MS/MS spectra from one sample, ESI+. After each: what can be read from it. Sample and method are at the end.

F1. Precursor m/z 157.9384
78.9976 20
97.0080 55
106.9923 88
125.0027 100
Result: No confident match or formula. Eluted at 0.6 min.

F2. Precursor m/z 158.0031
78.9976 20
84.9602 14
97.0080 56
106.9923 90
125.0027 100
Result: Unknown. Eluted at 0.7 min.

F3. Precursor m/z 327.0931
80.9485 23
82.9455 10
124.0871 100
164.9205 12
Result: Unknown. Eluted at 0.7 min.

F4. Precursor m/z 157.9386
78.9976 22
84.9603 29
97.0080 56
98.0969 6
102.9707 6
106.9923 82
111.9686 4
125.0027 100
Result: Not annotated. Eluted at 0.8 min.

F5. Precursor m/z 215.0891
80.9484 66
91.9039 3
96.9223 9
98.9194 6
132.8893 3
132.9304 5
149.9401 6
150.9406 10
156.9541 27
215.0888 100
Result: No annotation. Eluted at 0.8 min.

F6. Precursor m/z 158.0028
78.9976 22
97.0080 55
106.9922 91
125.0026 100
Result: No confident match or formula. Eluted at 1.0 min.

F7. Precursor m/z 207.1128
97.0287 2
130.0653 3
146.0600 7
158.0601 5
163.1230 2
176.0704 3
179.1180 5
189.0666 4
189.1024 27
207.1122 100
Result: The ion is C11H15N2O2+. Estimated probability 0.99. Eluted at 1.0 min.
Peak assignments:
- 97.0287: C5H5O2+
- 130.0653: C9H8N+ (C2H7NO2 lost)
- 146.0600: C9H8NO+ (C2H7NO lost)
- 158.0601: C10H8NO+ (CH7NO lost)
- 163.1230: C10H15N2+ (CO2 lost)
- 176.0704: C10H10NO2+ (CH5N lost)
- 179.1180: C10H15N2O+ (CO lost)
- 189.1024: C11H13N2O+ (H2O lost)
- 207.1122: C11H15N2O2+ precursor

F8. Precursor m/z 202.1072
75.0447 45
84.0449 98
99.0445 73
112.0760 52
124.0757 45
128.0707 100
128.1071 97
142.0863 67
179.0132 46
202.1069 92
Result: The ion is C9H16NO4+. Estimated probability 1.00. Eluted at 1.1 min.
Candidates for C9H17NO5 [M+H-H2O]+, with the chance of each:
- COC1OC(C)C(O)C(NC(C)=O)C1O: 0.10
- none of these: 0.90
Peak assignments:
- 75.0447: C3H7O2+
- 84.0449: C4H6NO+
- 99.0445: C5H7O2+
- 112.0760: C6H10NO+ (C3H6O3 lost)
- 124.0757: C7H10NO+ (C2H6O3 lost)
- 128.0707: C6H10NO2+ (C3H6O2 lost)
- 128.1071: C7H14NO+ (C2H2O3 lost)
- 142.0863: C7H12NO2+ (C2H4O2 lost)
- 202.1069: C9H16NO4+ precursor

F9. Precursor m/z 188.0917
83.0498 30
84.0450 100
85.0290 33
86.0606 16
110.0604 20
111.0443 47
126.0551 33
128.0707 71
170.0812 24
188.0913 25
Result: The ion is C8H14NO4+. Class: Organooxygen compounds. May be an in-source fragment. Estimated probability 1.00. Eluted at 1.1 min.
Peak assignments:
- 83.0498: C5H7O+
- 84.0450: C4H6NO+
- 85.0290: C4H5O2+
- 86.0606: C4H8NO+
- 110.0604: C6H8NO+ (C2H6O3 lost)
- 111.0443: C6H7O2+ (C2H7NO2 lost)
- 126.0551: C6H8NO2+ (C2H6O2 lost)
- 128.0707: C6H10NO2+ (C2H4O2 lost)
- 170.0812: C8H12NO3+ (H2O lost)
- 188.0913: C8H14NO4+ precursor

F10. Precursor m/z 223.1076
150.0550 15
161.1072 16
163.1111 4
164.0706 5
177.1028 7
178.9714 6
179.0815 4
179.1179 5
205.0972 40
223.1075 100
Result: Ion C11H15N2O3+, likely [M+H]+ of C11H14N2O3; structure open. Estimated probability 0.77. Eluted at 1.1 min.
Peak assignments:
- 150.0550: C8H8NO2+ (C3H7NO lost)
- 164.0706: C9H10NO2+ (C2H5NO lost)
- 177.1028: C10H13N2O+ (CH2O2 lost)
- 179.0815: C9H11N2O2+ (C2H4O lost)
- 179.1179: C10H15N2O+ (CO2 lost)
- 205.0972: C11H13N2O2+ (H2O lost)
- 223.1075: C11H15N2O3+ precursor

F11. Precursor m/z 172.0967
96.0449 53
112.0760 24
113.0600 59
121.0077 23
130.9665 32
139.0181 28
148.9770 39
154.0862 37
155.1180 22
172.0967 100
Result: The ion is C8H14NO3+. Estimated probability 0.99. Eluted at 1.1 min.
Peak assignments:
- 96.0449: C5H6NO+ (C3H8O2 lost)
- 112.0760: C6H10NO+ (C2H4O2 lost)
- 113.0600: C6H9O2+ (C2H5NO lost)
- 154.0862: C8H12NO2+ (H2O lost)
- 172.0967: C8H14NO3+ precursor

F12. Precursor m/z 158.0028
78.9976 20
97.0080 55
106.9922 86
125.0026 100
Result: Unassigned. Eluted at 1.1 min.

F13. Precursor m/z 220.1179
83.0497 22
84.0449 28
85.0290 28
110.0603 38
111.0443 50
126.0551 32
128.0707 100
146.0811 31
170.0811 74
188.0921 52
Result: Ion C9H18NO5+, likely [M+H]+ of C9H17NO5; structure open. Class: Organooxygen compounds. Estimated probability 0.98. Eluted at 1.1 min.
Peak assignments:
- 83.0497: C5H7O+
- 84.0449: C4H6NO+
- 85.0290: C4H5O2+
- 110.0603: C6H8NO+
- 111.0443: C6H7O2+
- 126.0551: C6H8NO2+ (C3H10O3 lost)
- 128.0707: C6H10NO2+ (C3H8O3 lost)
- 146.0811: C6H12NO3+ (C3H6O2 lost)
- 170.0811: C8H12NO3+ (CH6O2 lost)
- 188.0921: C8H14NO4+ (CH4O lost)

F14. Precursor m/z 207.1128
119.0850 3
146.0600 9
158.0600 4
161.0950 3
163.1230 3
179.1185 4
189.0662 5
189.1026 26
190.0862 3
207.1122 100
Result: The ion is C11H15N2O2+. Estimated probability 0.99. Eluted at 1.1 min.
Peak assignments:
- 119.0850: C9H11+ (C2H4N2O2 lost)
- 146.0600: C9H8NO+ (C2H7NO lost)
- 158.0600: C10H8NO+ (CH7NO lost)
- 163.1230: C10H15N2+ (CO2 lost)
- 179.1185: C10H15N2O+ (CO lost)
- 189.1026: C11H13N2O+ (H2O lost)
- 190.0862: C11H12NO2+ (NH3 lost)
- 207.1122: C11H15N2O2+ precursor

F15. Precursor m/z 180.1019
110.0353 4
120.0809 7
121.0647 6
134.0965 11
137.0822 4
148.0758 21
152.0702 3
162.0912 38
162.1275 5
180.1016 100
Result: Ion C10H14NO2+, likely [M+H]+ of C10H13NO2; structure open. Estimated probability 0.83. Eluted at 1.1 min.
Peak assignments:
- 110.0353: C6H6O2+•
- 120.0809: C8H10N+ (C2H4O2 lost)
- 121.0647: C8H9O+ (C2H5NO lost)
- 134.0965: C9H12N+ (CH2O2 lost)
- 148.0758: C9H10NO+ (CH4O lost)
- 152.0702: C8H10NO2+ (C2H4 lost)
- 162.0912: C10H12NO+ (H2O lost)
- 180.1016: C10H14NO2+ precursor

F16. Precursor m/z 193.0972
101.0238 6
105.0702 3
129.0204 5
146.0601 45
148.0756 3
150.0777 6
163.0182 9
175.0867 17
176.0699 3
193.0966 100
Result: The ion is C10H13N2O2+. Estimated probability 0.94. Eluted at 1.2 min.
Candidates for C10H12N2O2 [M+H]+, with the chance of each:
- 3-[2-(hydroxyamino)ethyl]-1H-indol-5-ol, ONCCc1c[nH]c2ccc(O)cc12: 0.10
- none of these: 0.90
Peak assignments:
- 105.0702: C8H9+ (C2H4N2O2 lost)
- 146.0601: C9H8NO+ (CH5NO lost)
- 148.0756: C9H10NO+ (CH3NO lost)
- 175.0867: C10H11N2O+ (H2O lost)
- 176.0699: C10H10NO2+ (NH3 lost)
- 193.0966: C10H13N2O2+ precursor

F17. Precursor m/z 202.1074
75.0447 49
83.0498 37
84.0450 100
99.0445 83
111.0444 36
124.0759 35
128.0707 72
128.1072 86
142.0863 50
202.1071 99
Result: The ion is C9H16NO4+. Estimated probability 1.00. Eluted at 1.2 min.
Candidates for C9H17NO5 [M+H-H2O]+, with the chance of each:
- COC1OC(C)C(O)C(NC(C)=O)C1O: 0.10
- none of these: 0.90
Peak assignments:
- 75.0447: C3H7O2+
- 83.0498: C5H7O+
- 84.0450: C4H6NO+
- 99.0445: C5H7O2+
- 111.0444: C6H7O2+ (C3H9NO2 lost)
- 124.0759: C7H10NO+ (C2H6O3 lost)
- 128.0707: C6H10NO2+ (C3H6O2 lost)
- 128.1072: C7H14NO+ (C2H2O3 lost)
- 142.0863: C7H12NO2+ (C2H4O2 lost)
- 202.1071: C9H16NO4+ precursor

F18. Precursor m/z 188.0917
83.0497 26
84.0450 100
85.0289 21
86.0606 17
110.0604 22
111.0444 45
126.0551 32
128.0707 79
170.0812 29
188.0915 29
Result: The ion is C8H14NO4+. Class: Organooxygen compounds. May be an in-source fragment. Estimated probability 1.00. Eluted at 1.2 min.
Peak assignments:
- 83.0497: C5H7O+
- 84.0450: C4H6NO+
- 85.0289: C4H5O2+
- 86.0606: C4H8NO+
- 110.0604: C6H8NO+ (C2H6O3 lost)
- 111.0444: C6H7O2+ (C2H7NO2 lost)
- 126.0551: C6H8NO2+ (C2H6O2 lost)
- 128.0707: C6H10NO2+ (C2H4O2 lost)
- 170.0812: C8H12NO3+ (H2O lost)
- 188.0915: C8H14NO4+ precursor

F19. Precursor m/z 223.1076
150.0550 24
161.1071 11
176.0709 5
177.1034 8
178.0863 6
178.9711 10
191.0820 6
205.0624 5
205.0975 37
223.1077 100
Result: Ion C11H15N2O3+, likely [M+H]+ of C11H14N2O3; structure open. Estimated probability 0.77. Eluted at 1.2 min.
Peak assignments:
- 150.0550: C8H8NO2+ (C3H7NO lost)
- 176.0709: C10H10NO2+ (CH5NO lost)
- 178.0863: C10H12NO2+ (CH3NO lost)
- 191.0820: C10H11N2O2+ (CH4O lost)
- 205.0975: C11H13N2O2+ (H2O lost)
- 223.1077: C11H15N2O3+ precursor

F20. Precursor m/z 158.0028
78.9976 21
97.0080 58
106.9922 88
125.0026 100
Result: Not annotated. Eluted at 1.2 min.

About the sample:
Source given for the study: environmental samples
MS platform: Q Exactive
Study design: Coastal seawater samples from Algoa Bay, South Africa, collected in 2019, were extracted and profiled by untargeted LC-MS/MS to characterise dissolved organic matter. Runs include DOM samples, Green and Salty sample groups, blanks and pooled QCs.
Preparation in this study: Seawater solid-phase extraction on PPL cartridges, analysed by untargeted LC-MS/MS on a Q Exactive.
Material: coastal sea water DOM
Extract: PPL solid-phase extraction
Project: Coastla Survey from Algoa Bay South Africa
